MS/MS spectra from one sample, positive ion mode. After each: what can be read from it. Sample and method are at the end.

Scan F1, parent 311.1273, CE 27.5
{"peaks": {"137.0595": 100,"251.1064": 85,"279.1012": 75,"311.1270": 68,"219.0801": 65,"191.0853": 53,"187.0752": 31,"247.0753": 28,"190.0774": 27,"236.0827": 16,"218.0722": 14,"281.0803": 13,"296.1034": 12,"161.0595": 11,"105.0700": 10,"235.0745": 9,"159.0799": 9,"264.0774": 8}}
Ion formula C19H19O4+; adduct and structure open.
Assigned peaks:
- 311.1270 precursor
- 281.0803 C17H13O4+
- 279.1012 C18H15O3+
- 251.1064 C17H15O2+
- 247.0753 C17H11O2+
- 236.0827 C16H12O2+•
- 219.0801 C16H11O+
- 218.0722 C16H10O+•
- 191.0853 C15H11+
- 190.0774 C15H10+•
- 187.0752 C12H11O2+
- 161.0595 C10H9O2+
- 159.0799 C11H11O+
- 137.0595 C8H9O2+
- 105.0700 C8H9+

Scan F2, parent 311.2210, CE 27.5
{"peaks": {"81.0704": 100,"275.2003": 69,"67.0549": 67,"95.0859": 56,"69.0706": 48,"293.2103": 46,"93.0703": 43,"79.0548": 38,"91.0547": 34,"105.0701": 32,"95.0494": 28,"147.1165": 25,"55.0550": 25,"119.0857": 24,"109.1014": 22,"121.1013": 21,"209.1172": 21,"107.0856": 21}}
Ion formula C18H31O4+; adduct and structure open.
Assigned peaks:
- 275.2003 C18H27O2+
- 209.1172 C12H17O3+
- 147.1165 C11H15+
- 121.1013 C9H13+
- 119.0857 C9H11+
- 109.1014 C8H13+
- 107.0856 C8H11+
- 105.0701 C8H9+
- 95.0859 C7H11+
- 95.0494 C6H7O+
- 93.0703 C7H9+
- 91.0547 C7H7+
- 81.0704 C6H9+
- 79.0548 C6H7+
- 69.0706 C5H9+
- 67.0549 C5H7+
- 55.0550 C4H7+

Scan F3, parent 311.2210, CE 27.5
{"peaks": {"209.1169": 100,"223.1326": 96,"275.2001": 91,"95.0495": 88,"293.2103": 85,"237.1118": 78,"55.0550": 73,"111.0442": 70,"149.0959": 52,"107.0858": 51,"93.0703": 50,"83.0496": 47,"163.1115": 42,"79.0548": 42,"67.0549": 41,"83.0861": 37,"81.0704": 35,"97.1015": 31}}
Ion formula C18H31O4+; adduct and structure open.
Assigned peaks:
- 275.2001 C18H27O2+
- 223.1326 C13H19O3+
- 209.1169 C12H17O3+
- 163.1115 C11H15O+
- 149.0959 C10H13O+
- 111.0442 C6H7O2+
- 107.0858 C8H11+
- 97.1015 C7H13+
- 95.0495 C6H7O+
- 93.0703 C7H9+
- 83.0861 C6H11+
- 83.0496 C5H7O+
- 81.0704 C6H9+
- 79.0548 C6H7+
- 67.0549 C5H7+
- 55.0550 C4H7+

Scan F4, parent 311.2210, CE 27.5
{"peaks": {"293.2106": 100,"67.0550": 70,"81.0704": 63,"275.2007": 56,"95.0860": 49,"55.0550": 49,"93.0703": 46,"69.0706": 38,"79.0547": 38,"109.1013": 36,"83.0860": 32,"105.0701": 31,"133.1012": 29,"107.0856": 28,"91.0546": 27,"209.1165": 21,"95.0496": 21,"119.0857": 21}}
Ion formula C18H31O4+; adduct and structure open.
Assigned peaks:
- 293.2106 C18H29O3+
- 275.2007 C18H27O2+
- 209.1165 C12H17O3+
- 133.1012 C10H13+
- 119.0857 C9H11+
- 109.1013 C8H13+
- 107.0856 C8H11+
- 105.0701 C8H9+
- 95.0860 C7H11+
- 95.0496 C6H7O+
- 93.0703 C7H9+
- 91.0546 C7H7+
- 83.0860 C6H11+
- 81.0704 C6H9+
- 79.0547 C6H7+
- 69.0706 C5H9+
- 67.0550 C5H7+
- 55.0550 C4H7+

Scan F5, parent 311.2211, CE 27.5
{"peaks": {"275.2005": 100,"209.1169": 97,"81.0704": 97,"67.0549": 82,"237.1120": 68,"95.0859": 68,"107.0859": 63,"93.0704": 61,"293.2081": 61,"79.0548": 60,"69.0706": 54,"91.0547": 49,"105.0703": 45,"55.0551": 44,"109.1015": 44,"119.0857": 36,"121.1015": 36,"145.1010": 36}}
Ion formula C18H31O4+; adduct and structure open.
Assigned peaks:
- 275.2005 C18H27O2+
- 209.1169 C12H17O3+
- 145.1010 C11H13+
- 121.1015 C9H13+
- 119.0857 C9H11+
- 109.1015 C8H13+
- 107.0859 C8H11+
- 105.0703 C8H9+
- 95.0859 C7H11+
- 93.0704 C7H9+
- 91.0547 C7H7+
- 81.0704 C6H9+
- 79.0548 C6H7+
- 69.0706 C5H9+
- 67.0549 C5H7+
- 55.0551 C4H7+

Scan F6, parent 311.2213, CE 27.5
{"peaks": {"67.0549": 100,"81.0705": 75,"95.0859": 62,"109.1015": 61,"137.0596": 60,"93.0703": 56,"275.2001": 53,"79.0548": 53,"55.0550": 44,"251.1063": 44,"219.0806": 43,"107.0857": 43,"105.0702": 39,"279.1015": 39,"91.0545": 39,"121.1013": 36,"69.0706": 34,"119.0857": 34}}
Ion formula C18H31O4+; adduct and structure open.
Assigned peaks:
- 275.2001 C18H27O2+
- 137.0596 C8H9O2+
- 121.1013 C9H13+
- 119.0857 C9H11+
- 109.1015 C8H13+
- 107.0857 C8H11+
- 105.0702 C8H9+
- 95.0859 C7H11+
- 93.0703 C7H9+
- 91.0545 C7H7+
- 81.0705 C6H9+
- 79.0548 C6H7+
- 69.0706 C5H9+
- 67.0549 C5H7+
- 55.0550 C4H7+

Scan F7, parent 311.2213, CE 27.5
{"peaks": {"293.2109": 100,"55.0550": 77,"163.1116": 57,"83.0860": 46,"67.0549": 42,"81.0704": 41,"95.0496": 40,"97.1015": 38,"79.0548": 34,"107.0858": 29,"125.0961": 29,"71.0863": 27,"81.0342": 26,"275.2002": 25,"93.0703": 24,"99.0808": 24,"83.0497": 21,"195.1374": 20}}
Ion formula C18H31O4+; adduct and structure open.
Assigned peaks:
- 293.2109 C18H29O3+
- 275.2002 C18H27O2+
- 195.1374 C12H19O2+
- 163.1116 C11H15O+
- 125.0961 C8H13O+
- 107.0858 C8H11+
- 99.0808 C6H11O+
- 97.1015 C7H13+
- 95.0496 C6H7O+
- 93.0703 C7H9+
- 83.0860 C6H11+
- 83.0497 C5H7O+
- 81.0704 C6H9+
- 81.0342 C5H5O+
- 79.0548 C6H7+
- 71.0863 C5H11+
- 67.0549 C5H7+
- 55.0550 C4H7+

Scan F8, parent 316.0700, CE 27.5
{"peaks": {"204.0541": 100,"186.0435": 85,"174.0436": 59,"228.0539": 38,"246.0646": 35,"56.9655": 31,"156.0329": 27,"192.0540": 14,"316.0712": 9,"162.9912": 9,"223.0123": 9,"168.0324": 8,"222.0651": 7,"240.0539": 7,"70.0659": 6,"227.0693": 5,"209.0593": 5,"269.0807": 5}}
Unassigned.

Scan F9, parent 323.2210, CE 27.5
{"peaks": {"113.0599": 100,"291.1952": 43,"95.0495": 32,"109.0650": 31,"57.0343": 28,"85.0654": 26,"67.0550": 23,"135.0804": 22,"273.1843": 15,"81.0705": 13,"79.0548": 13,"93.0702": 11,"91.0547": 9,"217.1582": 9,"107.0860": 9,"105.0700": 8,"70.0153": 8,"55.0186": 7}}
Ion formula C19H31O4+; adduct and structure open.
Assigned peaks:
- 291.1952 C18H27O3+
- 217.1582 C15H21O+
- 135.0804 C9H11O+
- 113.0599 C6H9O2+
- 109.0650 C7H9O+
- 107.0860 C8H11+
- 105.0700 C8H9+
- 95.0495 C6H7O+
- 93.0702 C7H9+
- 91.0547 C7H7+
- 85.0654 C5H9O+
- 81.0705 C6H9+
- 79.0548 C6H7+
- 67.0550 C5H7+
- 57.0343 C3H5O+
- 55.0186 C3H3O+

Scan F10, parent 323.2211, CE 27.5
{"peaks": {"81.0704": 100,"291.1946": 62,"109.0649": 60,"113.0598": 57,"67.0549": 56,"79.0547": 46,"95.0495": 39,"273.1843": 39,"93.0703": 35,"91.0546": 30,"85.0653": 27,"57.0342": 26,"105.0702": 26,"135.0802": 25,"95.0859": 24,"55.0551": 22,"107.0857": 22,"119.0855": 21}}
Ion formula C19H31O4+; adduct and structure open.
Assigned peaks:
- 135.0802 C9H11O+
- 119.0855 C9H11+
- 113.0598 C6H9O2+
- 109.0649 C7H9O+
- 107.0857 C8H11+
- 105.0702 C8H9+
- 95.0859 C7H11+
- 95.0495 C6H7O+
- 93.0703 C7H9+
- 91.0546 C7H7+
- 85.0653 C5H9O+
- 81.0704 C6H9+
- 79.0547 C6H7+
- 67.0549 C5H7+
- 57.0342 C3H5O+
- 55.0551 C4H7+

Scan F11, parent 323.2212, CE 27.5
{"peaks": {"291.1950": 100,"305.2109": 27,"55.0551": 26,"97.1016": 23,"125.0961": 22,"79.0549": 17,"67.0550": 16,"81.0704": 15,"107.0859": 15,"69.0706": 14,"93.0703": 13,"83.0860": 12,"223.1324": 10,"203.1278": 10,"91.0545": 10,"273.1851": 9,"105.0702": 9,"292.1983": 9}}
Ion formula C19H31O4+; adduct and structure open.
Assigned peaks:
- 305.2109 C19H29O3+
- 291.1950 C18H27O3+
- 273.1851 C18H25O2+
- 223.1324 C13H19O3+
- 203.1278 C10H19O4+
- 125.0961 C8H13O+
- 107.0859 C8H11+
- 105.0702 C8H9+
- 97.1016 C7H13+
- 93.0703 C7H9+
- 91.0545 C7H7+
- 83.0860 C6H11+
- 81.0704 C6H9+
- 79.0549 C6H7+
- 69.0706 C5H9+
- 67.0550 C5H7+
- 55.0551 C4H7+

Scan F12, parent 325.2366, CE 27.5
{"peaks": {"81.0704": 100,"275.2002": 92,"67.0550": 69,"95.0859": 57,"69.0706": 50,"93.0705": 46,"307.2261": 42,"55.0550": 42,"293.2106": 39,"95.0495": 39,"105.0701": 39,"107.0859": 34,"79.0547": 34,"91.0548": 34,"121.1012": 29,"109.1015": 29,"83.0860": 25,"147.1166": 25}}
Ion formula C19H33O4+; adduct and structure open.
Assigned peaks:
- 293.2106 C18H29O3+
- 275.2002 C18H27O2+
- 147.1166 C11H15+
- 121.1012 C9H13+
- 109.1015 C8H13+
- 107.0859 C8H11+
- 105.0701 C8H9+
- 95.0859 C7H11+
- 95.0495 C6H7O+
- 93.0705 C7H9+
- 91.0548 C7H7+
- 83.0860 C6H11+
- 81.0704 C6H9+
- 79.0547 C6H7+
- 69.0706 C5H9+
- 67.0550 C5H7+
- 55.0550 C4H7+

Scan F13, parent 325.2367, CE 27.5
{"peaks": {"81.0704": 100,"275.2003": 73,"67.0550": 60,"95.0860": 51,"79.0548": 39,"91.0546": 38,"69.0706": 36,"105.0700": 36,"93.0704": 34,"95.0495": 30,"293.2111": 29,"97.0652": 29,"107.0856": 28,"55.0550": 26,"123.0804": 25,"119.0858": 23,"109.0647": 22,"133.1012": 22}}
Ion formula C19H33O4+; adduct and structure open.
Assigned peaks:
- 293.2111 C18H29O3+
- 275.2003 C18H27O2+
- 133.1012 C10H13+
- 123.0804 C8H11O+
- 119.0858 C9H11+
- 109.0647 C7H9O+
- 107.0856 C8H11+
- 105.0700 C8H9+
- 97.0652 C6H9O+
- 95.0860 C7H11+
- 95.0495 C6H7O+
- 93.0704 C7H9+
- 91.0546 C7H7+
- 81.0704 C6H9+
- 79.0548 C6H7+
- 69.0706 C5H9+
- 67.0550 C5H7+
- 55.0550 C4H7+

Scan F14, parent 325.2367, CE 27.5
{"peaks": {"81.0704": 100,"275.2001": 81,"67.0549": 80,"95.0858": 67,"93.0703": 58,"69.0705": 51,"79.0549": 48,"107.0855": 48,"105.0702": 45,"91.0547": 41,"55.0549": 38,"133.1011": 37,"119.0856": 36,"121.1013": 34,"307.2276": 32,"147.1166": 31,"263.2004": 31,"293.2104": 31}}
Ion formula C19H33O4+; adduct and structure open.
Assigned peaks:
- 307.2276 C19H31O3+
- 275.2001 C18H27O2+
- 263.2004 C17H27O2+
- 147.1166 C11H15+
- 133.1011 C10H13+
- 121.1013 C9H13+
- 119.0856 C9H11+
- 107.0855 C8H11+
- 105.0702 C8H9+
- 95.0858 C7H11+
- 93.0703 C7H9+
- 91.0547 C7H7+
- 81.0704 C6H9+
- 79.0549 C6H7+
- 69.0705 C5H9+
- 67.0549 C5H7+
- 55.0549 C4H7+

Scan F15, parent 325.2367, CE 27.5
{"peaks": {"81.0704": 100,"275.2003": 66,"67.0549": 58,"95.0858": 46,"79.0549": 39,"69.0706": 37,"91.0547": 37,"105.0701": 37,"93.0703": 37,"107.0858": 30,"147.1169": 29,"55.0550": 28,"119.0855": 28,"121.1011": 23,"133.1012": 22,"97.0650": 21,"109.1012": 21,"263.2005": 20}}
Ion formula C19H33O4+; adduct and structure open.
Assigned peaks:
- 275.2003 C18H27O2+
- 263.2005 C17H27O2+
- 147.1169 C11H15+
- 133.1012 C10H13+
- 121.1011 C9H13+
- 119.0855 C9H11+
- 109.1012 C8H13+
- 107.0858 C8H11+
- 105.0701 C8H9+
- 97.0650 C6H9O+
- 95.0858 C7H11+
- 93.0703 C7H9+
- 91.0547 C7H7+
- 81.0704 C6H9+
- 79.0549 C6H7+
- 69.0706 C5H9+
- 67.0549 C5H7+
- 55.0550 C4H7+

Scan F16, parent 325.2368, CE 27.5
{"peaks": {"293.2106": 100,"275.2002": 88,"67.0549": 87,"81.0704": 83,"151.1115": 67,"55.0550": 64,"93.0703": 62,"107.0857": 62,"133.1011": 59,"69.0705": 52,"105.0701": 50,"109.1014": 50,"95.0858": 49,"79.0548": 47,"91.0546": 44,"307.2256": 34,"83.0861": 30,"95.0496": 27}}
Ion formula C19H33O4+; adduct and structure open.
Assigned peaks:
- 293.2106 C18H29O3+
- 275.2002 C18H27O2+
- 151.1115 C10H15O+
- 133.1011 C10H13+
- 109.1014 C8H13+
- 107.0857 C8H11+
- 105.0701 C8H9+
- 95.0858 C7H11+
- 95.0496 C6H7O+
- 93.0703 C7H9+
- 91.0546 C7H7+
- 83.0861 C6H11+
- 81.0704 C6H9+
- 79.0548 C6H7+
- 69.0705 C5H9+
- 67.0549 C5H7+
- 55.0550 C4H7+

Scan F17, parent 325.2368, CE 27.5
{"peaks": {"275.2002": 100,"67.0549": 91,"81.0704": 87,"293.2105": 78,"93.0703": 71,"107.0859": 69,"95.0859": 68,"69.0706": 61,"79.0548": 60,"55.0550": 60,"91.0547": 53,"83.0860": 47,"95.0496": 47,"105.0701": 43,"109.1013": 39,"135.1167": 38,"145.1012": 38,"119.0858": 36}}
Ion formula C19H33O4+; adduct and structure open.
Assigned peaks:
- 275.2002 C18H27O2+
- 145.1012 C11H13+
- 135.1167 C10H15+
- 119.0858 C9H11+
- 109.1013 C8H13+
- 107.0859 C8H11+
- 105.0701 C8H9+
- 95.0859 C7H11+
- 95.0496 C6H7O+
- 93.0703 C7H9+
- 91.0547 C7H7+
- 83.0860 C6H11+
- 81.0704 C6H9+
- 79.0548 C6H7+
- 69.0706 C5H9+
- 67.0549 C5H7+
- 55.0550 C4H7+

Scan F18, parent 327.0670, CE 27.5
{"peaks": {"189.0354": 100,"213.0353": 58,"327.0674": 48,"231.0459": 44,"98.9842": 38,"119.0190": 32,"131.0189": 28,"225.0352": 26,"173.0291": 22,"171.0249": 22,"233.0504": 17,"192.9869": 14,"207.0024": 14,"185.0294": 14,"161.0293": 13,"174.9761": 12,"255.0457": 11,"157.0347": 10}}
Unassigned.

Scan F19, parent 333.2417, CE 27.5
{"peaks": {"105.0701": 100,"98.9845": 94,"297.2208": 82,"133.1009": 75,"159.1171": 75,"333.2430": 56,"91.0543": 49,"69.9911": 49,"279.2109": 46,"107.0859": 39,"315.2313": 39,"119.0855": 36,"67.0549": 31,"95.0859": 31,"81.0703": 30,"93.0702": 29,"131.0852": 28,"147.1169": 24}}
Ion formula C21H33O3+; adduct and structure open.
Assigned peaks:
- 333.2430 precursor
- 315.2313 C21H31O2+
- 297.2208 C21H29O+
- 279.2109 C21H27+
- 159.1171 C12H15+
- 147.1169 C11H15+
- 133.1009 C10H13+
- 131.0852 C10H11+
- 119.0855 C9H11+
- 107.0859 C8H11+
- 105.0701 C8H9+
- 95.0859 C7H11+
- 93.0702 C7H9+
- 91.0543 C7H7+
- 81.0703 C6H9+
- 67.0549 C5H7+

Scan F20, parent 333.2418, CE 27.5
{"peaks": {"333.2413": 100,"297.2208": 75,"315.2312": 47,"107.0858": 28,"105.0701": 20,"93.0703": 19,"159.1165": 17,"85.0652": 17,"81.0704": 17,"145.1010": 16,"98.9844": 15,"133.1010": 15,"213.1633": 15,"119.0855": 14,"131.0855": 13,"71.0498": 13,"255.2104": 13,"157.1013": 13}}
Likely formula C21H32O3 ([M+H]+, ion C21H33O3+).
Assigned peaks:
- 333.2413 precursor
- 297.2208 C21H29O+
- 255.2104 C19H27+
- 213.1633 C16H21+
- 159.1165 C12H15+
- 157.1013 C12H13+
- 145.1010 C11H13+
- 133.1010 C10H13+
- 131.0855 C10H11+
- 119.0855 C9H11+
- 107.0858 C8H11+
- 105.0701 C8H9+
- 93.0703 C7H9+
- 85.0652 C5H9O+
- 81.0704 C6H9+
- 71.0498 C4H7O+
Chance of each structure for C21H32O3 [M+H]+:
- Alfaxalone, CC(=O)C1CCC2C3CCC4CC(O)CCC4(C)C3C(=O)CC12C (17%)
- CC(=O)C1CCC2C3CCC4CC(O)CCC4(C)C3C3OC3C12C (7%)
- 5beta-dihydrodeoxycorticosterone, CC12CCC(=O)CC1CCC1C2CCC2(C)C(C(=O)CO)CCC12 (3%)
- other (73%)

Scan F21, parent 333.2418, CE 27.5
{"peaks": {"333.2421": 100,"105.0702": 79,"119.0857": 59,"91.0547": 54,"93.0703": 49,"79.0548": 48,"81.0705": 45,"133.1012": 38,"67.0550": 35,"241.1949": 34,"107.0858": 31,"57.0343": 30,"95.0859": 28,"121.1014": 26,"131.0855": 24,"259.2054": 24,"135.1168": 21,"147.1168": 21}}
Ion formula C21H33O3+; adduct and structure open.
Assigned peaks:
- 333.2421 precursor
- 259.2054 C18H27O+
- 241.1949 C18H25+
- 147.1168 C11H15+
- 135.1168 C10H15+
- 133.1012 C10H13+
- 131.0855 C10H11+
- 121.1014 C9H13+
- 119.0857 C9H11+
- 107.0858 C8H11+
- 105.0702 C8H9+
- 95.0859 C7H11+
- 93.0703 C7H9+
- 91.0547 C7H7+
- 81.0705 C6H9+
- 79.0548 C6H7+
- 67.0550 C5H7+
- 57.0343 C3H5O+

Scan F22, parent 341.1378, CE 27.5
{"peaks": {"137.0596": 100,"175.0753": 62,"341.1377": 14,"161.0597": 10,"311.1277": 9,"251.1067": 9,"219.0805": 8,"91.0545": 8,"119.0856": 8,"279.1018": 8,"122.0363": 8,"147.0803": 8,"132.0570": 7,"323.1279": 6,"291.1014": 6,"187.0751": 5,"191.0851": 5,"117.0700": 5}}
Ion formula C20H21O5+; adduct and structure open.
Assigned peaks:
- 341.1377 precursor
- 323.1279 C20H19O4+
- 311.1277 C19H19O4+
- 291.1014 C19H15O3+
- 279.1018 C18H15O3+
- 251.1067 C17H15O2+
- 219.0805 C16H11O+
- 191.0851 C15H11+
- 187.0751 C12H11O2+
- 175.0753 C11H11O2+
- 161.0597 C10H9O2+
- 147.0803 C10H11O+
- 137.0596 C8H9O2+
- 119.0856 C9H11+
- 117.0700 C9H9+
- 91.0545 C7H7+

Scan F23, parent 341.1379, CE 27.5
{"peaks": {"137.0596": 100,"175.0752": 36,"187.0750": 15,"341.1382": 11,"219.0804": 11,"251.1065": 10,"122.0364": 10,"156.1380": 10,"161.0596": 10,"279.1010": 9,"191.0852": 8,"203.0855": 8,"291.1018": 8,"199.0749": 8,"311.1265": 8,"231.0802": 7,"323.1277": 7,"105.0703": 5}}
Ion formula C20H21O5+; adduct and structure open.
Assigned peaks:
- 341.1382 precursor
- 323.1277 C20H19O4+
- 291.1018 C19H15O3+
- 279.1010 C18H15O3+
- 251.1065 C17H15O2+
- 231.0802 C17H11O+
- 219.0804 C16H11O+
- 203.0855 C16H11+
- 199.0749 C13H11O2+
- 191.0852 C15H11+
- 187.0750 C12H11O2+
- 175.0752 C11H11O2+
- 161.0596 C10H9O2+
- 137.0596 C8H9O2+
- 122.0364 C7H6O2+•
- 105.0703 C8H9+

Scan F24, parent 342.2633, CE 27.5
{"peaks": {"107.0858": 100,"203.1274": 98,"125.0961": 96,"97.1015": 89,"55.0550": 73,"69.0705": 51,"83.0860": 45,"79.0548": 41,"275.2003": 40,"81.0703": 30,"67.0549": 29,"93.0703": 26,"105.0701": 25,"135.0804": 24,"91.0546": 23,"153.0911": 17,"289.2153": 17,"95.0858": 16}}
Likely formula C19H32O4 ([M+NH4]+, ion C19H36NO4+).
Assigned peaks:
- 275.2003 C18H27O2+
- 203.1274 C10H19O4+
- 153.0911 C9H13O2+
- 135.0804 C9H11O+
- 125.0961 C8H13O+
- 107.0858 C8H11+
- 105.0701 C8H9+
- 97.1015 C7H13+
- 95.0858 C7H11+
- 93.0703 C7H9+
- 91.0546 C7H7+
- 83.0860 C6H11+
- 81.0703 C6H9+
- 79.0548 C6H7+
- 69.0705 C5H9+
- 67.0549 C5H7+
- 55.0550 C4H7+

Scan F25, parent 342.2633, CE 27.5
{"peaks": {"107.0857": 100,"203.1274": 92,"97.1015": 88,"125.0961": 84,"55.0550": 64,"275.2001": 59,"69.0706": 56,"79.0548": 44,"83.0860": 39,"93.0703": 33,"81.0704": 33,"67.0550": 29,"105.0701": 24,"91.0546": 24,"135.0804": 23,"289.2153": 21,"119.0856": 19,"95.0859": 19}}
Likely formula C19H32O4 ([M+NH4]+, ion C19H36NO4+).
Assigned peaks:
- 275.2001 C18H27O2+
- 203.1274 C10H19O4+
- 135.0804 C9H11O+
- 125.0961 C8H13O+
- 119.0856 C9H11+
- 107.0857 C8H11+
- 105.0701 C8H9+
- 97.1015 C7H13+
- 95.0859 C7H11+
- 93.0703 C7H9+
- 91.0546 C7H7+
- 83.0860 C6H11+
- 81.0704 C6H9+
- 79.0548 C6H7+
- 69.0706 C5H9+
- 67.0550 C5H7+
- 55.0550 C4H7+

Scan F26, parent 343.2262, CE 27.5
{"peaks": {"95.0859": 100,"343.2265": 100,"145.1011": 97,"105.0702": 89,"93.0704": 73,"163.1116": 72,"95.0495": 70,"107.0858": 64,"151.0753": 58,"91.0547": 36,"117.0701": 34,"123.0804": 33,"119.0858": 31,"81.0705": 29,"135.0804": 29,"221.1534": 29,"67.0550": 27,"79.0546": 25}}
Ion formula C22H31O3+; adduct and structure open.
Assigned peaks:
- 343.2265 precursor
- 221.1534 C14H21O2+
- 163.1116 C11H15O+
- 151.0753 C9H11O2+
- 145.1011 C11H13+
- 135.0804 C9H11O+
- 123.0804 C8H11O+
- 119.0858 C9H11+
- 117.0701 C9H9+
- 107.0858 C8H11+
- 105.0702 C8H9+
- 95.0859 C7H11+
- 95.0495 C6H7O+
- 93.0704 C7H9+
- 91.0547 C7H7+
- 81.0705 C6H9+
- 79.0546 C6H7+
- 67.0550 C5H7+

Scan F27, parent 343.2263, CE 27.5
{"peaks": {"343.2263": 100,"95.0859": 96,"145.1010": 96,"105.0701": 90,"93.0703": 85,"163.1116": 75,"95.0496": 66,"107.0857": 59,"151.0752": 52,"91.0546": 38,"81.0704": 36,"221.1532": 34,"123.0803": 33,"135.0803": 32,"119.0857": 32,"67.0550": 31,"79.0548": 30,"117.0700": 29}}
Ion formula C22H31O3+; adduct and structure open.
Assigned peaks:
- 343.2263 precursor
- 221.1532 C14H21O2+
- 163.1116 C11H15O+
- 151.0752 C9H11O2+
- 145.1010 C11H13+
- 135.0803 C9H11O+
- 123.0803 C8H11O+
- 119.0857 C9H11+
- 117.0700 C9H9+
- 107.0857 C8H11+
- 105.0701 C8H9+
- 95.0859 C7H11+
- 95.0496 C6H7O+
- 93.0703 C7H9+
- 91.0546 C7H7+
- 81.0704 C6H9+
- 79.0548 C6H7+
- 67.0550 C5H7+

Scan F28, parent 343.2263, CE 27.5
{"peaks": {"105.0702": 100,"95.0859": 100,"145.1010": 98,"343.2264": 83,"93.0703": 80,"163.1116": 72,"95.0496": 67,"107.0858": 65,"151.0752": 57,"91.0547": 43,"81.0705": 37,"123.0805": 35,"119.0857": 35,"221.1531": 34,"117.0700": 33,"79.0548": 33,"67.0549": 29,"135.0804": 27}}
Ion formula C22H31O3+; adduct and structure open.
Assigned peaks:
- 343.2264 precursor
- 221.1531 C14H21O2+
- 163.1116 C11H15O+
- 151.0752 C9H11O2+
- 145.1010 C11H13+
- 135.0804 C9H11O+
- 123.0805 C8H11O+
- 119.0857 C9H11+
- 117.0700 C9H9+
- 107.0858 C8H11+
- 105.0702 C8H9+
- 95.0859 C7H11+
- 95.0496 C6H7O+
- 93.0703 C7H9+
- 91.0547 C7H7+
- 81.0705 C6H9+
- 79.0548 C6H7+
- 67.0549 C5H7+

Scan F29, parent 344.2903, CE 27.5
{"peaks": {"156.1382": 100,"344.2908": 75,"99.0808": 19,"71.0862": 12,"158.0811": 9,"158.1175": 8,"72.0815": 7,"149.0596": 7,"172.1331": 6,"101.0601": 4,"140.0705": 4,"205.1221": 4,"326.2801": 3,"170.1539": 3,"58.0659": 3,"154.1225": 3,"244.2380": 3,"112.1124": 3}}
Likely formula C18H37N3O3 ([M+H]+, ion C18H38N3O3+).
Assigned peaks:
- 344.2908 precursor
- 172.1331 C9H18NO2+
- 158.1175 C8H16NO2+
- 158.0811 C7H12NO3+
- 156.1382 C9H18NO+
- 149.0596 C9H9O2+
- 140.0705 C7H10NO2+
- 101.0601 C5H9O2+
- 99.0808 C6H11O+
- 72.0815 C4H10N+
- 71.0862 C5H11+

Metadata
Source given for the study: Bombax ceiba
Acquired on: Q Exactive
Dataset: Reference metabolome of Bombax ceiba, several tissues, redundant spectra removed
